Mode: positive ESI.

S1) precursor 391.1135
57.0703 28
71.0858 39
114.0661 24
121.0283 999 C7H5O2+
122.0316 38
132.0766 23
149.0233 256 C8H5O3+
167.0338 24
196.0603 267 C9H10NO4+
215.0895 28
270.0287 28
Annotation: The ion is C18H19N2O8+. (p = 0.98). Retention 0.8 min.
Possible structures for C9H9NO4 [2M+H]+ (probability): m-Hydroxyhippuric acid, O=C(O)CNC(=O)c1cccc(O)c1 (0.30); Salicyluric acid, O=C(O)CNC(=O)c1ccccc1O (0.18); 4-Hydroxyhippuric acid, O=C(O)CNC(=O)c1ccc(O)cc1 (0.18); none of these (0.34)

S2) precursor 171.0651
55.0547 73 C4H7+
69.0337 152 C4H5O+
79.0543 812 C6H7+ (C2H4O4 lost)
81.0336 114 C5H5O+ (C3H6O3 lost)
81.0700 119 C6H9+ (C2H2O4 lost)
82.0652 145
83.0492 289 C5H7O+ (C3H4O3 lost)
85.0284 56 C4H5O2+ (C4H6O2 lost)
89.0709 55
95.0491 162 C6H7O+ (C2H4O3 lost)
96.0681 278
97.0649 140 C6H9O+ (C2H2O3 lost)
97.0762 81
107.0490 999 C7H7O+ (CH2O2 + H2O lost)
109.0760 349
111.0439 362 C6H7O2+ (C2H4O2 lost)
124.0868 209
125.0595 360 C7H9O2+ (CH2O2 lost)
125.0706 117
126.0912 133
126.1023 140
129.0545 460 C6H9O3+ (C2H2O lost)
130.0861 49
135.0439 947 C8H7O2+ (2 H2O lost)
152.0704 64
153.0546 215 C8H9O3+ (H2O lost)
154.0861 155
171.0637 67 C8H11O4+ (precursor)
Annotation: The ion is C8H11O4+. (p = 1.00). Retention 0.8 min.

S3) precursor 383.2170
61.0400 80
70.0652 85 C4H8N+
84.0809 104 C5H10N+
85.0285 27
100.0756 999 C5H10NO+
114.0662 171
120.0446 25
127.0755 65 C7H11O2+
127.1229 23
128.0791 61
141.0184 21
146.0601 29
162.0550 245 C9H8NO2+
169.1336 717 C9H17N2O+
170.1378 24
171.0551 57 C10H7N2O+
177.1384 45 C11H17N2+
188.0709 46 C11H10NO2+
190.0502 60 C10H8NO3+
203.0430 110 C7H9NO6+•
206.0479 28
208.0612 66 C10H10NO4+
211.0576 163
213.1239 24
252.0724 47
267.1708 69 C14H23N2O3+
365.2075 232 C19H29N2O5+ (H2O lost)
383.2182 148 C19H31N2O6+ (precursor)
Annotation: Tentative composition C19H31N2O6+. (p = 0.65). Retention 0.9 min.

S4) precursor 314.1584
60.0812 91 C3H10N+
79.0543 73 C6H7+
85.0285 999 C4H5O2+
86.0318 24
100.0756 41 C5H10NO+
107.0490 124 C7H7O+
114.0661 31
120.0443 21
125.0596 55 C7H9O2+
135.0439 109 C8H7O2+
144.1018 40 C7H14NO2+
149.0596 66 C9H9O2+
153.0545 137 C8H9O3+
154.0861 64 C8H12NO2+
169.1337 47
171.0650 21
209.0807 142 C11H13O4+
237.0753 25
255.0860 85 C12H15O6+ (C3H9N lost)
314.1590 435 C15H24NO6+ (precursor)
Annotation: The ion is C15H24NO6+. Likely class: Fatty Acyls. (p = 1.00). Retention 1.0 min.

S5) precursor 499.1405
69.0338 40 C4H5O+
76.0217 135 C2H6NS+
84.0444 118 C4H6NO+
88.0392 24
102.0548 134 C4H8NO2+
118.0320 184 C4H8NOS+
119.0162 143 C4H7O2S+
130.0498 83 C5H8NO3+
144.0477 498 C6H10NOS+
146.0271 144 C5H8NO2S+
162.0583 188 C6H12NO2S+
168.0481 218 C8H10NOS+
170.0930 23
186.0580 334 C8H12NO2S+
188.0704 109 C11H10NO2+
190.0534 101 C7H12NO3S+
191.0380 136 C7H11O4S+
204.0688 999 C8H14NO3S+
205.0719 64
208.0638 110 C7H14NO4S+
209.0806 24
232.0636 556 C9H14NO4S+
245.0330 23
250.0738 279 C9H16NO5S+
416.7487 22
Annotation: The ion is C18H31N2O10S2+. Likely class: Carboxylic acids and derivatives. (p = 0.96). Retention 1.1 min.

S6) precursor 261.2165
61.0400 155
70.0654 84 C4H8N+
84.0444 212 C4H6NO+
84.0808 999 C5H10N+
86.0964 488 C5H12N+
88.0393 53 C3H6NO2+
95.0490 55 C6H7O+
106.0499 53 C3H8NO3+
114.1278 120 C7H16N+
122.0267 70
128.1070 408 C7H14NO+
130.0499 290 C5H8NO3+
130.0649 119
130.0862 771 C6H12NO2+
132.1018 211 C6H14NO2+
132.1382 63 C7H18NO+
151.0749 73
156.1018 58
162.0217 199
197.1286 327
198.1117 54
198.1852 114 C12H24NO+ (CH5NO2 lost)
202.1433 202 C10H20NO3+ (C3H9N lost)
203.0814 111
216.1957 62 C12H26NO2+ (CH3NO lost)
243.2068 57 C13H27N2O2+ (H2O lost)
245.0918 132
261.2169 783 C13H29N2O3+ (precursor)
Annotation: The ion is C13H29N2O3+. Likely class: Carboxylic acids and derivatives. (p = 0.98). Retention 1.1 min.

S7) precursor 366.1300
61.0401 68
85.0286 110 C4H5O2+
100.0755 68 C5H10NO+
114.0660 24
127.0756 24
131.0333 26
137.0596 28
141.0184 149 C6H5O4+
146.0600 961 C9H8NO+
147.0636 23
155.0703 23
161.0709 25
169.1332 31
173.0262 23
173.0708 999 C10H9N2O+
174.0749 23
189.0650 76 C10H9N2O2+
206.1180 120 C12H16NO2+
Annotation: C16H20N3O7+; most likely C16H16N2O7 as [M+NH4]+. No structure assigned. (p = 0.92). Retention 1.1 min.
Possible structures for C16H16N2O7 [M+NH4]+ (probability): N#CCc1c[nH]c2cccc(OC3OC(C(=O)O)C(O)C(O)C3O)c12 (in silico) (0.07); N#CCc1c[nH]c2cc(OC3OC(C(=O)O)C(O)C(O)C3O)ccc12 (in silico) (0.06); none of these (0.87)

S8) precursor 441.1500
61.0401 100
83.0605 173 C4H7N2+
84.0445 926 C4H6NO+
85.0284 106 C4H5O2+
91.0545 319 C7H7+
94.0650 62 C6H8N+
97.0283 65 C5H5O2+
101.0708 50 C4H9N2O+
113.0233 49 C5H5O3+
114.0661 250
120.0806 52 C8H10N+
124.0873 79
129.0659 420 C5H9N2O2+
130.0499 722 C5H8NO3+
136.0757 999 C8H10NO+
141.0182 241 C6H5O4+
177.9843 50
194.8300 58
204.0431 100
213.1230 59 C10H17N2O3+
220.1190 54
247.1077 284 C13H15N2O3+
264.1601 94 C15H22NO3+
265.1192 51 C13H17N2O4+
287.0876 79 C11H15N2O7+
288.0705 704 C11H14NO8+
352.0762 52
441.1444 282
Annotation: C19H25N2O10+; most likely C19H24N2O10 as [M+H]+. No structure assigned. Likely class: Carboxylic acids and derivatives. (p = 0.97). Retention 1.1 min.
Possible structures for C19H24N2O10 [M+H]+ (probability): NC(=O)CCC(NC(=O)Cc1ccccc1)C(=O)OC1OC(C(=O)O)C(O)C(O)C1O (in silico) (0.10); none of these (0.90)

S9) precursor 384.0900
61.0401 69
73.0287 27
84.0809 74 C5H10N+
85.0285 92 C4H5O2+
100.0758 117 C5H10NO+
109.1013 47 C8H13+
113.0233 28
127.0752 29
127.1231 48
131.0343 23
141.0179 112 C6H5O4+
147.0442 92 C9H7O2+
155.1068 53
162.0549 999 C9H8NO2+
163.0584 23
169.1333 76
173.1179 22
190.0499 308 C10H8NO3+
191.0546 20
192.0655 27
208.0604 333 C10H10NO4+
208.1690 28
209.0444 24
209.1151 26
354.0768 40
Annotation: C16H18NO10+; most likely C16H17NO10 as [M+H]+. No structure assigned. (p = 0.95). Retention 1.2 min.

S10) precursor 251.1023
61.0401 46
76.0217 71
86.0600 75 C4H8NO+
87.0553 234 C3H7N2O+
88.0393 392 C3H6NO2+
91.0542 999 C7H7+
105.0334 97 C7H5O+
116.0341 63 C4H6NO3+
118.0319 49
119.0159 101
120.0807 150 C8H10N+
122.0270 46
133.0606 376 C4H9N2O3+
136.0755 102 C8H10NO+
137.0600 84 C8H9O2+
144.0476 111
162.0578 60
166.0861 94 C9H12NO2+ (C3H3NO2 lost)
168.0474 64
177.0547 58 C10H9O3+ (C2H6N2O lost)
188.1068 192
204.0688 83
205.0970 52 C11H13N2O2+ (CH2O2 lost)
206.0811 57 C11H12NO3+ (CH3NO lost)
233.0919 94 C12H13N2O3+ (H2O lost)
234.0759 318 C12H12NO4+ (NH3 lost)
234.1119 220
251.1045 86 C12H15N2O4+ (precursor)
Annotation: C12H15N2O4+; most likely C12H14N2O4 as [M+H]+. No structure assigned. (p = 0.97). Retention 1.2 min.
Possible structures for C12H14N2O4 [M+H]+ (probability): 4-amino-4-oxo-2-[(2-phenylacetyl)amino]butanoic acid, NC(=O)CC(NC(=O)Cc1ccccc1)C(=O)O (0.47); 2-amino-4-oxo-4-[(2-phenylacetyl)amino]butanoic acid, NC(CC(=O)NC(=O)Cc1ccccc1)C(=O)O (0.04); none of these (0.49)

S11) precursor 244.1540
60.0811 42 C3H10N+
83.0492 137 C5H7O+
85.0284 999 C4H5O2+
101.0596 43 C5H9O2+
185.0806 269 C9H13O4+ (C3H9N lost)
244.1539 235 C12H22NO4+ (precursor)
Annotation: C12H22NO4, seen as [M]+: CAR 5:1. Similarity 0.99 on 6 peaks. Retention 1.3 min.

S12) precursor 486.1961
60.0812 95 C3H10N+
85.0284 692 C4H5O2+
105.0335 743 C7H5O+
114.0660 20
129.1018 21
130.0497 23
141.0179 70 C6H5O4+
144.0807 91 C10H10N+
144.1022 22
149.0596 275 C9H9O2+
160.0752 29
164.0194 22
169.1338 22
178.9529 22
180.0658 139 C9H10NO3+
227.1998 22
251.0911 109 C13H15O5+
310.1641 999 C16H24NO5+
311.1681 39
453.0334 21
486.1985 168 C22H32NO11+ (precursor)
Annotation: C22H32NO11+; most likely C22H31NO11 as [M+H]+. No structure assigned. (p = 0.91). Retention 1.3 min.
Possible structures for C22H31NO11 [M+H]+ (probability): C[N+](C)(C)CC(CC(=O)[O-])OC(=O)CCc1cccc(OC2OC(C(=O)O)C(O)C(O)C2O)c1 (in silico) (0.15); C[N+](C)(C)CC(CC(=O)[O-])OC(=O)CCc1ccccc1OC1OC(C(=O)O)C(O)C(O)C1O (in silico) (0.04); none of these (0.81)

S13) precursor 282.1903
69.0337 24
84.0444 24
84.0808 47 C5H10N+
85.0285 44 C4H5O2+
87.0441 67 C4H7O2+
89.0597 681 C4H9O2+
91.0542 25
99.0443 41 C5H7O2+
105.0337 56 C7H5O+
107.0489 24
113.0596 250 C6H9O2+
130.0500 71 C5H8NO3+
133.0858 716 C6H13O3+
136.0754 79 C8H10NO+
147.0438 43
147.0916 668
148.0955 121
150.0771 143
195.0706 56
196.0550 49
210.0440 74
219.1228 999 C10H19O5+ (C2H9NO lost)
220.1267 52
236.0242 52
237.1328 51 C10H21O6+ (C2H7N lost)
238.0764 198
254.0333 94
Annotation: The ion is C12H28NO6+. This ion alone may not settle the call. (p = 0.94). Retention 1.4 min.

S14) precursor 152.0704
55.0183 190 C3H3O+ (C5H7NO lost)
57.0339 288 C3H5O+ (C5H5NO lost)
71.0494 151 C4H7O+ (C4H3NO lost)
75.0442 207 C3H7O2+ (C5H3N lost)
79.0543 316 C6H7+ (C2H3NO2 lost)
81.0699 240 C6H9+ (C2HNO2 lost)
83.0491 118 C5H7O+ (C3H3NO lost)
89.0598 240
91.0542 181 C7H7+ (CH3NO2 lost)
93.0698 475 C7H9+ (CHNO2 lost)
95.0492 183 C6H7O+ (C2H3NO lost)
97.0648 503 C6H9O+ (C2HNO lost)
98.0237 370 C4H4NO2+ (C4H6 lost)
105.0700 189
106.0649 147 C7H8N+ (CH2O2 lost)
107.0491 999 C7H7O+ (CH3NO lost)
107.0855 351
109.0648 138 C7H9O+ (HNCO lost)
110.0600 590 C6H8NO+ (C2H2O lost)
111.0440 752 C6H7O2+ (C2H3N lost)
123.0804 269
125.0597 543 C7H9O2+ (HCN lost)
125.0961 137
126.0555 166 C6H8NO2+ (C2H2 lost)
134.0599 537 C8H8NO+ (H2O lost)
135.0440 120 C8H7O2+ (NH3 lost)
135.0803 281
152.0704 475 C8H10NO2+ (precursor)
Annotation: The ion is C8H10NO2+. (p = 1.00). Retention 1.4 min.

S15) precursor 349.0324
60.0813 20
85.0285 112 C4H5O2+
105.0334 49 C7H5O+
108.0417 60 C4H7NNaO+
114.0662 45
137.0598 42 C8H9O2+
144.0453 999
145.0492 21
146.0603 48 C9H8NO+
151.0750 47 C9H11O2+
152.0317 180 C5H7NNaO3+
153.0546 21
172.0380 57
173.0267 41 C7H9O3S+
186.0016 369
186.0192 91
219.9896 120 C5H11NNaOS3+
285.0341 96 C9H14N2NaO3S2+ (CH4OS lost)
349.0321 185 C10H18N2NaO4S3+ (precursor)
Annotation: C10H18N2NaO4S3+; most likely C10H18N2O4S3 as [M+Na]+. No structure assigned. (p = 0.98). Retention 1.4 min.
Possible structures for C10H18N2O4S3 [M+Na]+ (probability): CC(=O)NC(CSC(S)=NCCC[S+](C)[O-])C(=O)O (0.48); none of these (0.52)

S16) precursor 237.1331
61.0400 32
83.0856 141 C6H11+
84.0808 68
87.0441 232 C4H7O2+
89.0597 999 C4H9O2+
90.0632 21
107.0702 32
108.0443 36
113.0596 539 C6H9O2+
126.0215 33
133.0859 530 C6H13O3+
148.1123 34
162.0551 24
163.0390 23
177.9672 22
192.1014 34
219.1228 213 C10H19O5+ (H2O lost)
Annotation: C10H21O6+; most likely C10H20O6 as [M+H]+. No structure assigned. (p = 0.96). Retention 1.4 min.

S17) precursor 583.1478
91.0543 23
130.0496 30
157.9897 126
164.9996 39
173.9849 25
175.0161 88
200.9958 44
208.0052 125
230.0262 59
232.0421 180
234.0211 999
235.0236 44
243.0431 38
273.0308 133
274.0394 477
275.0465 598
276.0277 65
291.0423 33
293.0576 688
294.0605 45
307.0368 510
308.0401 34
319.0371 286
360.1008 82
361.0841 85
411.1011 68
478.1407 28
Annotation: No confident match or formula. Retention 1.5 min.

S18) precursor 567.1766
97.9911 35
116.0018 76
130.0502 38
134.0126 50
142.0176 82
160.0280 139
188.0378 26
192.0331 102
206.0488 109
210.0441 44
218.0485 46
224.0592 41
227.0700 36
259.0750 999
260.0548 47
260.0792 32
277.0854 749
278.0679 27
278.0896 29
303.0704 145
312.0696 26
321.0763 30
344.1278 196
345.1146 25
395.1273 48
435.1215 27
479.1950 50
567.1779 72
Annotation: Unknown. Retention 1.5 min.

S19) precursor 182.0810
61.0400 35
79.0544 130 C6H7+
91.0542 196 C7H7+ (C2H5NO3 lost)
95.0491 25
106.0368 31
107.0491 999 C7H7O+ (C2H5NO2 lost)
108.0523 36
113.9636 41
131.9742 24
140.0706 30
142.0174 23
160.0280 24
Annotation: The ion is C9H12NO3+. (p = 1.00). Retention 1.7 min.

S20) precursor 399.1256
100.0755 49
114.0664 54
160.0759 29
194.0493 20
199.0216 162 C6H8NaO6+
223.0940 999 C10H16NaO4+
224.0970 29
399.1262 231 C16H24NaO10+ (precursor)
Annotation: C16H24NaO10+; most likely C16H24O10 as [M+Na]+. No structure assigned. (p = 0.95). Retention 1.8 min.

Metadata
Source: Homo sapiens
Acquired on: Q Exactive
Preparation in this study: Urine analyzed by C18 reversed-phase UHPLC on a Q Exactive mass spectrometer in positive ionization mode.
Method: C18 RP-UHPLC positive mode, Q Exactive
Material: urine
Clinical group: healthy
Study: SEED Grants - - Urine
